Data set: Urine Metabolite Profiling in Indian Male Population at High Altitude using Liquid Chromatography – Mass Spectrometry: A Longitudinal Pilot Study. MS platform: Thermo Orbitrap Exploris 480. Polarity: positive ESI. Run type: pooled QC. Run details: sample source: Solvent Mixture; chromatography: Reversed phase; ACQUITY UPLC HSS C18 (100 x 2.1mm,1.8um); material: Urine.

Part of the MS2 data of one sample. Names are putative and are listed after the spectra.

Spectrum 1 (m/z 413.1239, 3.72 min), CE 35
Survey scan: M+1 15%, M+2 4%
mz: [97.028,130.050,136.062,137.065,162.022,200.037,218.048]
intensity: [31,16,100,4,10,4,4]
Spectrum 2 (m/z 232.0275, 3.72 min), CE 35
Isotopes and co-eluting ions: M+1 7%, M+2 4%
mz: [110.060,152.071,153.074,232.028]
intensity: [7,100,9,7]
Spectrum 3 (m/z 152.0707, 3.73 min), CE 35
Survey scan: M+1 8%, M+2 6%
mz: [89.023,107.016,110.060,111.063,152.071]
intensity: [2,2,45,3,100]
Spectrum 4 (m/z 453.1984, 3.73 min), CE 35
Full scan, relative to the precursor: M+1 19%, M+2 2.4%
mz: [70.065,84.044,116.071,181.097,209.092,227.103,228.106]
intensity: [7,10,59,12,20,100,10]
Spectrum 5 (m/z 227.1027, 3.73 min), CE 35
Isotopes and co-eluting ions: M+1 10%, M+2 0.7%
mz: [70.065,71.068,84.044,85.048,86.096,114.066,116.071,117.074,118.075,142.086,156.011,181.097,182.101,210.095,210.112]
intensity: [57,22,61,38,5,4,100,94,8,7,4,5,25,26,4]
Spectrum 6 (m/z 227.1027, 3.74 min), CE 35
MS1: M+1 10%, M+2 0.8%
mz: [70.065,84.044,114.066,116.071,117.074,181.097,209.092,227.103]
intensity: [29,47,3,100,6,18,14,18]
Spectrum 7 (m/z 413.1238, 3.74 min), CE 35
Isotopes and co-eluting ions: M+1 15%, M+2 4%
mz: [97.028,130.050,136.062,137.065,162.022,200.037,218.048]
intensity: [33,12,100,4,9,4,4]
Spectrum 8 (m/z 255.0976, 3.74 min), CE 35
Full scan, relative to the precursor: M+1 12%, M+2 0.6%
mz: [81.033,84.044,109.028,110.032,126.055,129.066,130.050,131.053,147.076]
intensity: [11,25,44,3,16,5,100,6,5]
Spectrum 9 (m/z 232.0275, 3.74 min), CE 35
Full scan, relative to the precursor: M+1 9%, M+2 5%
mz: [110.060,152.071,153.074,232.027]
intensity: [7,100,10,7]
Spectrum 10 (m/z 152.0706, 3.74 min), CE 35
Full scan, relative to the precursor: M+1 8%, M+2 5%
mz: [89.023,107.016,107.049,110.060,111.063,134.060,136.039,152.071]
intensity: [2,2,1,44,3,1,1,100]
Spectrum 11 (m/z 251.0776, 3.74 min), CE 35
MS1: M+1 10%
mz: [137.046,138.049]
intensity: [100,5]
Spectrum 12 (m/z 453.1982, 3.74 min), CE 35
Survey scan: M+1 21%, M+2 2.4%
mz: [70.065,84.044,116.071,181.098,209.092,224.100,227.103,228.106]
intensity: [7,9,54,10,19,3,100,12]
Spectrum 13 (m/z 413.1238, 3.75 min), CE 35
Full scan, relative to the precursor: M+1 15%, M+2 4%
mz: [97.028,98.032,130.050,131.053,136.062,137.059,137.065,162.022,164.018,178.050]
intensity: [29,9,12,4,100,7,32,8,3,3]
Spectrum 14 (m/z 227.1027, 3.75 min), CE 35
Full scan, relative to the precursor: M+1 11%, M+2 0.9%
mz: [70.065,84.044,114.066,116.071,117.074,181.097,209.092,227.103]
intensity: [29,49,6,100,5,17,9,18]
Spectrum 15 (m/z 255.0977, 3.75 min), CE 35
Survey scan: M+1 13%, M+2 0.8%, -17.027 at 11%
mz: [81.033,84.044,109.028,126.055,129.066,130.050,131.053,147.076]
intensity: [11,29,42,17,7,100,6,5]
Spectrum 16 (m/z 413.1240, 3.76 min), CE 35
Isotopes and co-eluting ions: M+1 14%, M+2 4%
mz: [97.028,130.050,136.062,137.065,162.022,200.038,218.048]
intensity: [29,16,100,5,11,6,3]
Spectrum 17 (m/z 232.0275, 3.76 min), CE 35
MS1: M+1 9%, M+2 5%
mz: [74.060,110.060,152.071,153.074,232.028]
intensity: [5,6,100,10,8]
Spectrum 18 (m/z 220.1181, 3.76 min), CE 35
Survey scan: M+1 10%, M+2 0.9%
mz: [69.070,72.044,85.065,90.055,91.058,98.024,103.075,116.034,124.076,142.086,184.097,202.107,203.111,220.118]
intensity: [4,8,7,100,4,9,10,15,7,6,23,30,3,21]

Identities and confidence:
1 (413.1239): Likely formula C15H20N6O6S ([M+H]+, ion C15H21N6O6S+). Class: 5'-deoxyribonucleosides. Confidence 0.99.
Possible structures for C15H20N6O6S [M+H]+ (probability): CC(=O)NC(CSCC1OC(n2cnc3c(N)ncnc32)C(O)C1O)C(=O)O (in silico): 22% | something else: 78%
Annotated peaks: 97.028 = C5H5O2+ | 130.050 = C5H8NO3+ | 136.062 = C5H6N5+ | 162.022 = C5H8NO3S+ | 218.048 = C8H12NO4S+
2 (232.0275): Ion formula C8H10NO5S+; adduct and structure open. Class: Organic sulfuric acids and derivatives.
Annotated peaks: 110.060 = C6H8NO+ | 152.071 = C8H10NO2+ | 232.028 = C8H10NO5S+ precursor
3 (152.0707): Ion formula C8H10NO2+; adduct and structure open. May be an in-source fragment.
Annotated peaks: 110.060 = C6H8NO+ | 152.071 = C8H10NO2+ precursor
4 (453.1984): Ion formula C20H29N4O8+; adduct and structure open. Confidence 0.93.
Annotated peaks: 70.065 = C4H8N+ | 84.044 = C4H6NO+ | 116.071 = C5H10NO2+ | 181.097 = C9H13N2O2+ | 209.092 = C10H13N2O3+ | 227.103 = C10H15N2O4+
5 (227.1027): Likely formula C10H14N2O4 ([M+H]+, ion C10H15N2O4+). Class: Carboxylic acids and derivatives.
Annotated peaks: 70.065 = C4H8N+ | 84.044 = C4H6NO+ | 86.096 = C5H12N+ | 116.071 = C5H10NO2+ | 142.086 = C7H12NO2+ | 181.097 = C9H13N2O2+
6 (227.1027): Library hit: PyroGlu-Pro; C10H14N2O4; [M+H]+; O=C1CCC(C(=O)N2CCCC2C(=O)O)N1. Class: Organic acids and derivatives > Carboxylic acids and derivatives.
Annotated peaks: 70.065 = C4H8N+ pyrrolinium (proline/pyrrolidine immonium) | 84.044 = C4H6NO+ (piece *C1CCC(=O)N1) | 116.071 = C5H10NO2+ | 181.097 = C9H13N2O2+ | 209.092 = C10H13N2O3+ | 227.103 = C10H15N2O4+ precursor
7 (413.1238): Likely formula C15H20N6O6S ([M+H]+, ion C15H21N6O6S+). Class: 5'-deoxyribonucleosides.
Possible structures for C15H20N6O6S [M+H]+ (probability): CC(=O)NC(CSCC1OC(n2cnc3c(N)ncnc32)C(O)C1O)C(=O)O (in silico): 22% | something else: 78%
Annotated peaks: 97.028 = C5H5O2+ | 130.050 = C5H8NO3+ | 136.062 = C5H6N5+ | 162.022 = C5H8NO3S+ | 200.037 = C8H10NO3S+ | 218.048 = C8H12NO4S+
8 (255.0976): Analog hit: a known compound | CC=CC=CC(=O)NC(CCC(N)=O)C(=O)O | [M+H]+ | delta +13.9793 | +O -H2. 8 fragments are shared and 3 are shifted. Ion C11H15N2O5+, neutral C11H14N2O5. Most simply CH2 oxidized to a carbonyl, position undetermined. Treat the relationship as a lead only.
Annotated peaks: 81.033 = C5H5O+ | 84.044 = C4H6NO+ | 109.028 = C6H5O2+ | 126.055 = C6H8NO2+ | 129.066 = C5H9N2O2+ | 130.050 = C5H8NO3+ | 147.076 = C5H11N2O3+
9 (232.0275): Ion formula C8H10NO5S+; adduct and structure open. Class: Organic sulfuric acids and derivatives.
Annotated peaks: 110.060 = C6H8NO+ | 152.071 = C8H10NO2+ | 232.027 = C8H10NO5S+ precursor
10 (152.0706): Ion formula C8H10NO2+; adduct and structure open. May be an in-source fragment. Confidence 1.00.
Annotated peaks: 110.060 = C6H8NO+ | 152.071 = C8H10NO2+ precursor
11 (251.0776): Ion formula C10H11N4O4+; adduct and structure open. Confidence 0.98.
Possible structures (probability): Inosine, O=c1nc[nH]c2c1ncn2C1OC(CO)C(O)C1O as [M+H-H2O]+: 30% | O=c1[nH]cnc2c1ncn2C1OC(CO)=CC1O as [M+H]+: 7% | something else: 63%
Annotated peaks: 137.046 = C5H5N4O+
12 (453.1982): Ion formula C20H29N4O8+; adduct and structure open. Confidence 0.93.
Annotated peaks: 70.065 = C4H8N+ | 84.044 = C4H6NO+ | 116.071 = C5H10NO2+ | 181.098 = C9H13N2O2+ | 209.092 = C10H13N2O3+ | 227.103 = C10H15N2O4+
13 (413.1238): Likely formula C15H20N6O6S ([M+H]+, ion C15H21N6O6S+). Class: 5'-deoxyribonucleosides. Confidence 0.96.
Possible structures for C15H20N6O6S [M+H]+ (probability): CC(=O)NC(CSCC1OC(n2cnc3c(N)ncnc32)C(O)C1O)C(=O)O (in silico): 22% | something else: 78%
Annotated peaks: 97.028 = C5H5O2+ | 130.050 = C5H8NO3+ | 136.062 = C5H6N5+ | 162.022 = C5H8NO3S+
14 (227.1027): [M+H]+, C10H14N2O4, O=C1CCC(C(=O)N2CCCC2C(=O)O)N1, PyroGlu-Pro [level 2]. Belongs to Carboxylic acids and derivatives.
Annotated peaks: 70.065 = C4H8N+ pyrrolinium (proline/pyrrolidine immonium) | 84.044 = C4H6NO+ (piece *C1CCC(=O)N1) | 116.071 = C5H10NO2+ | 181.097 = C9H13N2O2+ | 209.092 = C10H13N2O3+ | 227.103 = C10H15N2O4+ precursor
15 (255.0977): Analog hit: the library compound | CC=CC=CC(=O)NC(CCC(N)=O)C(=O)O | [M+H]+ | delta +13.9793 | +O -H2. 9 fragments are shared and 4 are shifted. Formula C11H14N2O5, [M+H]+. Likely change: CH2 oxidized to a carbonyl. The scaffold is a hypothesis.
Annotated peaks: 81.033 = C5H5O+ | 84.044 = C4H6NO+ | 109.028 = C6H5O2+ | 126.055 = C6H8NO2+ | 129.066 = C5H9N2O2+ | 130.050 = C5H8NO3+ | 147.076 = C5H11N2O3+
16 (413.1240): Likely formula C15H20N6O6S ([M+H]+, ion C15H21N6O6S+). Class: 5'-deoxyribonucleosides.
Possible structures for C15H20N6O6S [M+H]+ (probability): CC(=O)NC(CSCC1OC(n2cnc3c(N)ncnc32)C(O)C1O)C(=O)O (in silico): 22% | something else: 78%
Annotated peaks: 97.028 = C5H5O2+ | 130.050 = C5H8NO3+ | 136.062 = C5H6N5+ | 162.022 = C5H8NO3S+ | 200.038 = C8H10NO3S+
17 (232.0275): Paracetamol sulfate, CC(=O)Nc1ccc(OS(=O)(=O)O)cc1; C8H9NO5S, [M+H]+. No standard was run. Class: Organic sulfuric acids and derivatives.
Possible structures for C8H9NO5S [M+H]+ (probability): Paracetamol sulfate, CC(=O)Nc1ccc(OS(=O)(=O)O)cc1: 91% | something else: 9%
Annotated peaks: 110.060 = C6H8NO+ | 152.071 = C8H10NO2+ (piece *Oc1ccc(NC(C)=O)cc1) | 232.028 = C8H10NO5S+ precursor
18 (220.1181): [M+H]+, C9H17NO5, CC(C)(CO)C(O)C(=O)NCCC(=O)O, pantothenic acid [level 2]. Belongs to Organic oxygen compounds / Organooxygen compounds.
Annotated peaks: 69.070 = C5H9+ | 72.044 = C3H6NO+ | 85.065 = C5H9O+ | 90.055 = C3H8NO2+ | 98.024 = C4H4NO2+ | 103.075 = C5H11O2+ (piece *C(O)C(C)(C)CO) | 116.034 = C4H6NO3+ (piece *C(=O)NCCC(=O)O) | 124.076 = C7H10NO+ | 142.086 = C7H12NO2+ | 184.097 = C9H14NO3+ | 202.107 = C9H16NO4+ | 220.118 = C9H18NO5+ precursor
